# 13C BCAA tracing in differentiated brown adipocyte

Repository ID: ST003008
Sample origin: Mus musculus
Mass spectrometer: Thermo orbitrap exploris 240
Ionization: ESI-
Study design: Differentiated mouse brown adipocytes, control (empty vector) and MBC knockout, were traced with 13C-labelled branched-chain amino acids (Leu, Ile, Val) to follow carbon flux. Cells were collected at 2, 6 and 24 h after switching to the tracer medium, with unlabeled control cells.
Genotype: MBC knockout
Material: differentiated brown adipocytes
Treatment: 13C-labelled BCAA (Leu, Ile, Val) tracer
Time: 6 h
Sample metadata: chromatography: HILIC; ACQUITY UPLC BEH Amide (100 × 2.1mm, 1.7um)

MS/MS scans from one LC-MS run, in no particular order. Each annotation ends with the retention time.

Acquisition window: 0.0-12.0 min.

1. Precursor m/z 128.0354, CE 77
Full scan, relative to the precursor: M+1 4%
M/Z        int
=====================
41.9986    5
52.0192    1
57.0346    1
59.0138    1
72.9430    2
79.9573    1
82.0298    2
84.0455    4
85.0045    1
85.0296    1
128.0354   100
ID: Ion formula C5H6NO3-; adduct and structure open. Observed at 3.6 min.

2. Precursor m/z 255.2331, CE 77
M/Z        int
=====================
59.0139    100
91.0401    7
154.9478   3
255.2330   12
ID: Ion C16H31O2-, likely [M-H]- of C16H32O2; structure open. Observed at 3.0 min.
Candidates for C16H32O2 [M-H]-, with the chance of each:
Tetradecyl acetate, CCCCCCCCCCCCCCOC(C)=O, p=30%
other, p=70%

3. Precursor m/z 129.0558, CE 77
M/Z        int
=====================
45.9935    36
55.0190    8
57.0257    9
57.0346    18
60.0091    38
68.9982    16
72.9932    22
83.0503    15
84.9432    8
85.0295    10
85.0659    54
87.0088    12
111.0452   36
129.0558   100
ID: Ion formula C6H9O3-; adduct and structure open. Observed at 3.2 min.

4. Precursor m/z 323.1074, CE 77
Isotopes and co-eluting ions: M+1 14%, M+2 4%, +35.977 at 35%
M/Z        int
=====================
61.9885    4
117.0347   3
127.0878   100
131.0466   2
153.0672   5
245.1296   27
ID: Ion formula probably C15H19N2O4S-. Observed at 3.3 min.
Candidates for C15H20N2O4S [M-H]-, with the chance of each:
CC(C)(S)C(NC(=O)CNC(=O)Cc1ccccc1)C(=O)O (in silico), p=14%
other, p=86%

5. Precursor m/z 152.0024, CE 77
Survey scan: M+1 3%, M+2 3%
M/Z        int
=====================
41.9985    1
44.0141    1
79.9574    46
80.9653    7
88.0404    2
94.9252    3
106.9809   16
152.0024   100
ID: Ion formula C3H6NO4S-; adduct and structure open. Observed at 3.7 min.

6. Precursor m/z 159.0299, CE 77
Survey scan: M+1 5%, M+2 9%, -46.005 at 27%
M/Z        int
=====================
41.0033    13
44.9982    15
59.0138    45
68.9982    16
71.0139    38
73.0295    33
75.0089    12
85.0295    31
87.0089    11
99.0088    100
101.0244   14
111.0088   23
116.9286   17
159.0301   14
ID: Peaks explained: 99.0088 C4H3O3-, 59.0138 C2H3O2-. Ion formula C6H7O5-; adduct and structure open. Observed at 3.0 min.

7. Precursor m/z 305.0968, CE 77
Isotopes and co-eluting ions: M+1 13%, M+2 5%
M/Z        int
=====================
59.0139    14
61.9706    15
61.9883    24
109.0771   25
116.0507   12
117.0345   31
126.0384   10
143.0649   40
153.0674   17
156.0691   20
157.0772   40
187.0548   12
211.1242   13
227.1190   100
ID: Fragment formulas: 227.1190 C14H15N2O-, 157.0772 C10H9N2-, 143.0649 C6H11N2S-. Ion formula C15H17N2O3S-; adduct and structure open. Observed at 3.2 min.

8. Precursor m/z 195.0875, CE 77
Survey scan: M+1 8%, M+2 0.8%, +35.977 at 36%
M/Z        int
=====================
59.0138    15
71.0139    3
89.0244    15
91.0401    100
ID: Main product ions: 91.0401 C3H7O3-, 89.0244 C3H5O3-, 59.0138 C2H3O2-. Ion formula C7H15O6-; adduct and structure open. Observed at 3.1 min.
Candidates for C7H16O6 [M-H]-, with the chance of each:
3-(2,3-dihydroxypropoxymethoxy)propane-1,2-diol, OCC(O)COCOCC(O)CO, p=20%
2-(1,3-dihydroxypropan-2-yloxymethoxy)propane-1,3-diol, OCC(CO)OCOC(CO)CO, p=5%
other, p=75%

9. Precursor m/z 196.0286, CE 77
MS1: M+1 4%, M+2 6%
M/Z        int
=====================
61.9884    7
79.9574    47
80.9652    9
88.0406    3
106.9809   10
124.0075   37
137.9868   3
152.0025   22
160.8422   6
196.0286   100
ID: Ion formula C5H10NO5S-; adduct and structure open. Class: Organic sulfonic acids and derivatives. Observed at 3.6 min.

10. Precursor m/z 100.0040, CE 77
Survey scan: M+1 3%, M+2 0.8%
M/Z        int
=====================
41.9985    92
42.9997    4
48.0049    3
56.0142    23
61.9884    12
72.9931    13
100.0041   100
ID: Main product ions: 72.9931 C2HO3-, 56.0142 C2H2NO-, 41.9985 CNO-. Ion formula C3H2NO3-; adduct and structure open. Observed at 3.3 min.

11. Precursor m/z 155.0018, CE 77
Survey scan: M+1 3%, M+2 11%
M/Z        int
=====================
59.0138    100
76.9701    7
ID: Formula C3H8O5S ([M-H]-), rings plus double bonds: 0. No structure assigned. Observed at 3.2 min.

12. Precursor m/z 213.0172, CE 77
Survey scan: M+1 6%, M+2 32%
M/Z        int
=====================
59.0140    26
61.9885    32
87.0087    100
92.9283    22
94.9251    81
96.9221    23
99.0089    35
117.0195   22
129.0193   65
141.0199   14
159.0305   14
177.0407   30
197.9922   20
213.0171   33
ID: Fragments: 129.0193 C5H5O4-, 99.0089 C4H3O3-, 87.0087 C3H3O3-. Ion formula C6H10ClO6-; adduct and structure open. Observed at 3.3 min.

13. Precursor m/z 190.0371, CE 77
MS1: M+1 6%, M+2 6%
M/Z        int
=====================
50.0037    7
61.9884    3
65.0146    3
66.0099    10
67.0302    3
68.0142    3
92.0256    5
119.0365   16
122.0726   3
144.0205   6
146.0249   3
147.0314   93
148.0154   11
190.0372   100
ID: Ion C7H4N5O2-, likely [M-H]- of C7H5N5O2; structure open. Observed at 3.7 min.
Candidates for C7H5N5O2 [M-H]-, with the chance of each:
2-amino-4-oxo-1H-pteridine-6-carbaldehyde, Nc1nc(=O)c2nc(C=O)cnc2[nH]1, p=35%
7-amino-8H-pyrazino[2,3-e][1,3]diazepine-5,9-dione, Nc1nc(=O)c2nccnc2c(=O)[nH]1, p=9%
ADG, NC(=O)C1=C2C(=O)N=C(N)N=C2N=C1, p=4%
2-amino-7-methylpteridine-4,6-dione, CC1=NC2=NC(N)=NC(=O)C2=NC1=O, p=4%
other, p=48%

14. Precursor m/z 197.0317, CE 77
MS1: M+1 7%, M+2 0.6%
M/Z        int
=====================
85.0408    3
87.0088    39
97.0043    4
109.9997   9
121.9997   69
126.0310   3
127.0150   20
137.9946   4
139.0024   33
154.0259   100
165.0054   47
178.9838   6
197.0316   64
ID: Ion formula C6H5N4O4-; adduct and structure open. Observed at 3.0 min.

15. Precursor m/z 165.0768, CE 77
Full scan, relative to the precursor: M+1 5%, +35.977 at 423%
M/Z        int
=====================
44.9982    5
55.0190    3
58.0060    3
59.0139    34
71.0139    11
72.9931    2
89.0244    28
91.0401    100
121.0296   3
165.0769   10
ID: Main product ions: 91.0401 C3H7O3-, 89.0244 C3H5O3-, 71.0139 C3H3O2-, 59.0139 C2H3O2-. Ion formula C6H13O5-; adduct and structure open. Observed at 3.5 min.

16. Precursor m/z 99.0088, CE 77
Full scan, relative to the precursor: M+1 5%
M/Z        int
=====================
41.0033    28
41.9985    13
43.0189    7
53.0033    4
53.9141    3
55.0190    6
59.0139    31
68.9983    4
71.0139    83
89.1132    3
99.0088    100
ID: Ion formula C4H3O3-; adduct and structure open. Observed at 3.1 min.

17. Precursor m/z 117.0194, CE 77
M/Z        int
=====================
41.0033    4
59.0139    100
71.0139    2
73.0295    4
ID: Ion formula C4H5O4-; adduct and structure open. Observed at 3.7 min.

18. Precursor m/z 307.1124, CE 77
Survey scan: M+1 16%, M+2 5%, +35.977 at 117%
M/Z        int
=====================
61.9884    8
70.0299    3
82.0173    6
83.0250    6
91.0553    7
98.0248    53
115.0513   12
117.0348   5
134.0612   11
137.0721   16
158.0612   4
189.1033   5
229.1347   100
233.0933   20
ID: Ion formula C15H19N2O3S-; adduct and structure open. Observed at 3.4 min.

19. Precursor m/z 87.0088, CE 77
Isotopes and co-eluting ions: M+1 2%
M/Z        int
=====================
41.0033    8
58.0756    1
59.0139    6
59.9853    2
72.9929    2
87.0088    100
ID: Peaks explained: 72.9929 C2HO3-, 59.0139 C2H3O2-, 41.0033 C2HO-. Ion formula C3H3O3-; adduct and structure open. Observed at 3.6 min.

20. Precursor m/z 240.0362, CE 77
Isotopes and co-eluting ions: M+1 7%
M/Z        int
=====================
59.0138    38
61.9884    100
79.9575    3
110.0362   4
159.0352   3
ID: Ion formula probably C6H10NO9-. Observed at 3.2 min.

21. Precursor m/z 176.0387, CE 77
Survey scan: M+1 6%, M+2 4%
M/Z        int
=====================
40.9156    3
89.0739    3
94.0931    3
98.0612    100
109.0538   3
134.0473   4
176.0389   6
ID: Ion C6H10NO3S-, likely [M-H]- of C6H11NO3S; structure open. Observed at 3.6 min.

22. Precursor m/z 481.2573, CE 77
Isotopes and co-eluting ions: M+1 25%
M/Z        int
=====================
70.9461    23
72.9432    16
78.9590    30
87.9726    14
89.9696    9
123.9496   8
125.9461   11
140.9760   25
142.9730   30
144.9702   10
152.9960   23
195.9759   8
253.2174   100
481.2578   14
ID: Level 3: LPG 16:1 | C22H43O9P | [M-H]-. Double-bond position and branching are not determined. Observed at 3.4 min.

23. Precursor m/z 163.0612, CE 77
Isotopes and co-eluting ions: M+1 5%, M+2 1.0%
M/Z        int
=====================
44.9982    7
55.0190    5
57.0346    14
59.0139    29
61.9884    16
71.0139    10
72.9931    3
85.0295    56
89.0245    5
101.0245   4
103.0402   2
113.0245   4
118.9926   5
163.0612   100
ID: Ion formula C6H11O5-; adduct and structure open. Observed at 3.1 min.

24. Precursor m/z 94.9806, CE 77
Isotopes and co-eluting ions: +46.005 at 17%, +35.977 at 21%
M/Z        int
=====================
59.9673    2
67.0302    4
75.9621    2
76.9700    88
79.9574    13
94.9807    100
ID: Ion formula CH3O3S-; adduct and structure open. May be an in-source fragment. Observed at 3.2 min.

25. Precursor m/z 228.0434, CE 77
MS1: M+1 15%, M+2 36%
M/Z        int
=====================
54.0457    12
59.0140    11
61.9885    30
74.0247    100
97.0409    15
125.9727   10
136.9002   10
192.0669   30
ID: Ion formula C10H11ClNO3-; adduct and structure open. Observed at 3.8 min.

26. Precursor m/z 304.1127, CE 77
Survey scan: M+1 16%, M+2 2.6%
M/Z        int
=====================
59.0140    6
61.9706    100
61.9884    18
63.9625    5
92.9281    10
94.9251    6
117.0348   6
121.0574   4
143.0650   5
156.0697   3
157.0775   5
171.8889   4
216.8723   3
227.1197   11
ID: Ion formula probably C15H18N3O2S-. Observed at 3.2 min.

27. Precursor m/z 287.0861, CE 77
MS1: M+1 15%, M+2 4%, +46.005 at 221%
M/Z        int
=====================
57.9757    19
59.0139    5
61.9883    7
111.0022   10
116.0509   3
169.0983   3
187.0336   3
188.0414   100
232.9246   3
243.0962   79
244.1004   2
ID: Ion C15H15N2O2S-, likely [M-H]- of C15H16N2O2S; structure open. Observed at 3.0 min.
